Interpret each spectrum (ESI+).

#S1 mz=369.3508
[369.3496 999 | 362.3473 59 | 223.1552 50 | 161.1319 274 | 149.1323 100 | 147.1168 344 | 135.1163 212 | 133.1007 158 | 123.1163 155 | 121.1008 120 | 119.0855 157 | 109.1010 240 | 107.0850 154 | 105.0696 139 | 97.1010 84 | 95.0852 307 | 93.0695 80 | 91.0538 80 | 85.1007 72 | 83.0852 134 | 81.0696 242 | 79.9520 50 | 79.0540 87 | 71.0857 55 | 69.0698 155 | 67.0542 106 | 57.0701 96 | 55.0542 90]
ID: Composition C27H45+; not identified further. Likely class: Steroids and steroid derivatives. tR 507 s.
Peaks:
- m/z 55.0542 C4H7+
- m/z 57.0701 C4H9+
- m/z 67.0542 C5H7+
- m/z 69.0698 C5H9+
- m/z 71.0857 C5H11+
- m/z 79.0540 C6H7+
- m/z 81.0696 C6H9+
- m/z 83.0852 C6H11+
- m/z 85.1007 C6H13+
- m/z 91.0538 C7H7+
- m/z 93.0695 C7H9+
- m/z 95.0852 C7H11+
- m/z 97.1010 C7H13+
- m/z 105.0696 C8H9+
- m/z 107.0850 C8H11+
- m/z 109.1010 C8H13+
- m/z 119.0855 C9H11+
- m/z 121.1008 C9H13+
- m/z 123.1163 C9H15+
- m/z 133.1007 C10H13+
- m/z 135.1163 C10H15+
- m/z 147.1168 C11H15+
- m/z 149.1323 C11H17+
- m/z 161.1319 C12H17+
- m/z 369.3496 precursor

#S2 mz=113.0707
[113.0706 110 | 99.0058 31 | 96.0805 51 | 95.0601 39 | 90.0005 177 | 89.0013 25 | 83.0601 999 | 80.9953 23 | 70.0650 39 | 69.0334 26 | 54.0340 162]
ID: Composition C5H9N2O+; not identified further. tR 497 s.
Peaks:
- m/z 54.0340 C3H4N+
- m/z 83.0601 C4H7N2+
- m/z 113.0706 precursor
Ranked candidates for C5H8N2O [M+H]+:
- 2H-pyrimidin-1-ylmethanol, OCN1C=CC=NC1: 24%
- N#CCCN1COC1 (in silico): 3%
- not listed: 73%

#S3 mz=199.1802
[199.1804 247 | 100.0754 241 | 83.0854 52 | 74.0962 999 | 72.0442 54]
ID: Ion C11H23N2O+, likely [M+H]+ of C11H22N2O; structure open. tR 495 s.
Peaks:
- m/z 72.0442 C3H6NO+
- m/z 74.0962 C4H12N+
- m/z 83.0854 C6H11+
- m/z 100.0754 C5H10NO+
- m/z 199.1804 precursor
Ranked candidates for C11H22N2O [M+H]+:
- 3-cyclohexyl-1,1-diethylurea, CCN(CC)C(=O)NC1CCCCC1: 20%
- not listed: 80%

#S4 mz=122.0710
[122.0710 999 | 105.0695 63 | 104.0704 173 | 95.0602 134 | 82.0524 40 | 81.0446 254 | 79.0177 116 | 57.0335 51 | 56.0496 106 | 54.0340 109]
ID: Composition C6H8N3+; not identified further. tR 505 s.
Peaks:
- m/z 54.0340 C3H4N+
- m/z 56.0496 C3H6N+
- m/z 81.0446 C4H5N2+
- m/z 95.0602 C5H7N2+
- m/z 122.0710 precursor

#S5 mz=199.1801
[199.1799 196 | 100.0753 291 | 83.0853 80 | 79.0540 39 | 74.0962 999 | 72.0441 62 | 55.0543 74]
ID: Ion C11H23N2O+, likely [M+H]+ of C11H22N2O; structure open. Likely class: Organic carbonic acids and derivatives. tR 502 s.
Peaks:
- m/z 55.0543 C4H7+
- m/z 72.0441 C3H6NO+
- m/z 74.0962 C4H12N+
- m/z 83.0853 C6H11+
- m/z 100.0753 C5H10NO+
- m/z 199.1799 precursor
Ranked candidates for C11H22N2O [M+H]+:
- 3-cyclohexyl-1,1-diethylurea, CCN(CC)C(=O)NC1CCCCC1: 20%
- not listed: 80%

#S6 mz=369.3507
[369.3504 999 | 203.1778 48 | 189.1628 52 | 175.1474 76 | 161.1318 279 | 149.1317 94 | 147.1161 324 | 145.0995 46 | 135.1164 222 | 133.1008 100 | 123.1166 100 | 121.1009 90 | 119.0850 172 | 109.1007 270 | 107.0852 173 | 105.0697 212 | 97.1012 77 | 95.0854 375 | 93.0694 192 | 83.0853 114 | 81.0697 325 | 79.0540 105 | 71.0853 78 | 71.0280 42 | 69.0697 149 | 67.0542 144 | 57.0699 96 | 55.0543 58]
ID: Composition C27H45+; not identified further. Likely class: Steroids and steroid derivatives. tR 501 s.
Peaks:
- m/z 55.0543 C4H7+
- m/z 57.0699 C4H9+
- m/z 67.0542 C5H7+
- m/z 69.0697 C5H9+
- m/z 71.0853 C5H11+
- m/z 79.0540 C6H7+
- m/z 81.0697 C6H9+
- m/z 83.0853 C6H11+
- m/z 93.0694 C7H9+
- m/z 95.0854 C7H11+
- m/z 97.1012 C7H13+
- m/z 105.0697 C8H9+
- m/z 107.0852 C8H11+
- m/z 109.1007 C8H13+
- m/z 119.0850 C9H11+
- m/z 121.1009 C9H13+
- m/z 123.1166 C9H15+
- m/z 133.1008 C10H13+
- m/z 135.1164 C10H15+
- m/z 147.1161 C11H15+
- m/z 149.1317 C11H17+
- m/z 161.1318 C12H17+
- m/z 175.1474 C13H19+
- m/z 189.1628 C14H21+
- m/z 369.3504 precursor

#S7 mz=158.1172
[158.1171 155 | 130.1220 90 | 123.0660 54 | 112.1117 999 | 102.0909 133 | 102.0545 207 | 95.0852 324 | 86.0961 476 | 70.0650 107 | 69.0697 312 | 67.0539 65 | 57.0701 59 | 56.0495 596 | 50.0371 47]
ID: Ion C8H16NO2+, likely [M+H]+ of C8H15NO2; structure open. tR 501 s.
Peaks:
- m/z 56.0495 C3H6N+
- m/z 57.0701 C4H9+
- m/z 67.0539 C5H7+
- m/z 69.0697 C5H9+
- m/z 70.0650 C4H8N+
- m/z 86.0961 C5H12N+
- m/z 95.0852 C7H11+
- m/z 102.0545 C4H8NO2+
- m/z 102.0909 C5H12NO+
- m/z 112.1117 C7H14N+
- m/z 130.1220 C7H16NO+
- m/z 158.1171 precursor
Ranked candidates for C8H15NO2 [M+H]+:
- 2-(ethenylamino)-4-methylpentanoic acid, C=CNC(CC(C)C)C(=O)O: 13%
- 2-methyl-4-(2-methylpropyl)-1,3-oxazolidin-5-one, CC(C)CC1NC(C)OC1=O: 4%
- not listed: 83%

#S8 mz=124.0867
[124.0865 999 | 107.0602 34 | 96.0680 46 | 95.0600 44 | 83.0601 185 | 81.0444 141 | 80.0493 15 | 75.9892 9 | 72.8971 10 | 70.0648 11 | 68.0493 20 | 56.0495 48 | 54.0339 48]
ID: Composition C6H10N3+; not identified further. tR 503 s.
Peaks:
- m/z 54.0339 C3H4N+
- m/z 56.0495 C3H6N+
- m/z 68.0493 C4H6N+
- m/z 70.0648 C4H8N+
- m/z 80.0493 C5H6N+
- m/z 81.0444 C4H5N2+
- m/z 83.0601 C4H7N2+
- m/z 95.0600 C5H7N2+
- m/z 107.0602 C6H7N2+
- m/z 124.0865 precursor

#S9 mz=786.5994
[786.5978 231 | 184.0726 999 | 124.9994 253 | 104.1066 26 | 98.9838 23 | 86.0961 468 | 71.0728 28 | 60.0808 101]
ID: Lipid: PC 36:2 (C44H84NO8P, [M+H]+). tR 502 s.
Peaks:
- m/z 60.0808 C3H10N+
- m/z 86.0961 C5H12N+
- m/z 124.9994 C2H6O4P+
- m/z 184.0726 C5H15NO4P+
- m/z 786.5978 precursor

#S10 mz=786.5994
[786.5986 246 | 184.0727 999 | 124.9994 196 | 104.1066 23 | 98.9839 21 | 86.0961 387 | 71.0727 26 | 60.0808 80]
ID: [M+H]+ of PC 36:2, C44H84NO8P (rule-based lipid annotation). tR 508 s.
Peaks:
- m/z 60.0808 C3H10N+
- m/z 86.0961 C5H12N+
- m/z 124.9994 C2H6O4P+
- m/z 184.0727 C5H15NO4P+
- m/z 786.5986 precursor

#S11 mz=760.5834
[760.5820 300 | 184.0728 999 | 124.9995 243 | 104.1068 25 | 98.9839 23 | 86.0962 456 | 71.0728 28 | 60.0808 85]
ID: Lipid: PC 34:1 (C42H82NO8P, [M+H]+). Only the total of carbons and double bonds is known. tR 503 s.
Peaks:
- m/z 60.0808 C3H10N+
- m/z 86.0962 C5H12N+
- m/z 124.9995 C2H6O4P+
- m/z 184.0728 C5H15NO4P+
- m/z 760.5820 precursor

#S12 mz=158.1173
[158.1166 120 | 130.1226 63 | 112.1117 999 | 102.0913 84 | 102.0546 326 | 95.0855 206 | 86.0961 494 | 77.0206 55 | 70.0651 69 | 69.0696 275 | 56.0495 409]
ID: Ion C8H16NO2+, likely [M+H]+ of C8H15NO2; structure open. tR 509 s.
Peaks:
- m/z 56.0495 C3H6N+
- m/z 69.0696 C5H9+
- m/z 70.0651 C4H8N+
- m/z 86.0961 C5H12N+
- m/z 95.0855 C7H11+
- m/z 102.0546 C4H8NO2+
- m/z 102.0913 C5H12NO+
- m/z 112.1117 C7H14N+
- m/z 130.1226 C7H16NO+
- m/z 158.1166 precursor
Ranked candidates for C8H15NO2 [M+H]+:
- 2-(ethenylamino)-4-methylpentanoic acid, C=CNC(CC(C)C)C(=O)O: 13%
- 2-methyl-4-(2-methylpropyl)-1,3-oxazolidin-5-one, CC(C)CC1NC(C)OC1=O: 4%
- not listed: 83%

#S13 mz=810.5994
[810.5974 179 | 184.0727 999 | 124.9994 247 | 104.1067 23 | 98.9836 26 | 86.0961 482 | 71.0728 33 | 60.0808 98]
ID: phosphatidylcholine; PC 38:4; C46H84NO8P; [M+H]+. tR 498 s.
Peaks:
- m/z 60.0808 C3H10N+
- m/z 86.0961 C5H12N+
- m/z 124.9994 C2H6O4P+
- m/z 184.0727 C5H15NO4P+
- m/z 810.5974 precursor

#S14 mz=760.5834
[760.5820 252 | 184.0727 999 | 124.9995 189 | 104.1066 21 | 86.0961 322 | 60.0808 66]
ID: phosphatidylcholine; PC 34:1; C42H82NO8P; [M+H]+. tR 509 s.
Peaks:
- m/z 60.0808 C3H10N+
- m/z 86.0961 C5H12N+
- m/z 124.9995 C2H6O4P+
- m/z 184.0727 C5H15NO4P+
- m/z 760.5820 precursor

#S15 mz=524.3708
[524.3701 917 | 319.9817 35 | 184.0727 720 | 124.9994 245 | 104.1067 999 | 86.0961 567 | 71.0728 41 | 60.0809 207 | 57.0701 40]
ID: Level 3: LPC 18:0 | C26H54NO7P | [M+H]+. The spectrum gives chain length, not branching or attachment site. tR 495 s.
Peaks:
- m/z 60.0809 C3H10N+
- m/z 86.0961 C5H12N+
- m/z 104.1067 C5H14NO+
- m/z 124.9994 C2H6O4P+
- m/z 184.0727 C5H15NO4P+
- m/z 524.3701 precursor

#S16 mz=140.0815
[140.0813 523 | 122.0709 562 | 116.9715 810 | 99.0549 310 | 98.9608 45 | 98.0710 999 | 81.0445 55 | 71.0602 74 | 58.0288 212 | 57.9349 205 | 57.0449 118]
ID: Composition C6H10N3O+; not identified further. tR 501 s.
Peaks:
- m/z 57.0449 C2H5N2+
- m/z 58.0288 C2H4NO+
- m/z 71.0602 C3H7N2+
- m/z 81.0445 C4H5N2+
- m/z 98.0710 C4H8N3+
- m/z 99.0549 C4H7N2O+
- m/z 122.0709 C6H8N3+
- m/z 140.0813 precursor

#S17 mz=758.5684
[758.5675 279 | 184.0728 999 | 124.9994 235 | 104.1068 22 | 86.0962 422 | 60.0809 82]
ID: PC 34:2, C42H80NO8P, [M+H]+; phosphatidylcholine by its class-specific fragments. Sum composition; the individual chains are not resolved. tR 503 s.
Peaks:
- m/z 60.0809 C3H10N+
- m/z 86.0962 C5H12N+
- m/z 124.9994 C2H6O4P+
- m/z 184.0728 C5H15NO4P+
- m/z 758.5675 precursor

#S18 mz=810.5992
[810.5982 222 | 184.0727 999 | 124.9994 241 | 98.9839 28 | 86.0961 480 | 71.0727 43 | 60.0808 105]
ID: Level 3: PC 38:4 | C46H84NO8P | [M+H]+. tR 504 s.
Peaks:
- m/z 60.0808 C3H10N+
- m/z 86.0961 C5H12N+
- m/z 124.9994 C2H6O4P+
- m/z 184.0727 C5H15NO4P+
- m/z 810.5982 precursor

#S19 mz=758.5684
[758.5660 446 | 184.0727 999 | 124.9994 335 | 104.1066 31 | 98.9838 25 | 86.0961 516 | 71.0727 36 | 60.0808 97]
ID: phosphatidylcholine; PC 34:2; C42H80NO8P; [M+H]+. Sum composition; the individual chains are not resolved. tR 497 s.
Peaks:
- m/z 60.0808 C3H10N+
- m/z 86.0961 C5H12N+
- m/z 124.9994 C2H6O4P+
- m/z 184.0727 C5H15NO4P+
- m/z 758.5660 precursor

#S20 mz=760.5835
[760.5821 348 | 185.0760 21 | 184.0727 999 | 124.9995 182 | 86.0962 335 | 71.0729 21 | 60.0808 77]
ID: [M+H]+ of PC 34:1, C42H82NO8P (rule-based lipid annotation). tR 497 s.
Peaks:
- m/z 60.0808 C3H10N+
- m/z 86.0962 C5H12N+
- m/z 124.9995 C2H6O4P+
- m/z 184.0727 C5H15NO4P+
- m/z 760.5821 precursor

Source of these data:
Instrument: Q Exactive
Study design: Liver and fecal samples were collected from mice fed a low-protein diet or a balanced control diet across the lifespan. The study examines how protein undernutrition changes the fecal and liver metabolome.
Sample: run type: blank
Data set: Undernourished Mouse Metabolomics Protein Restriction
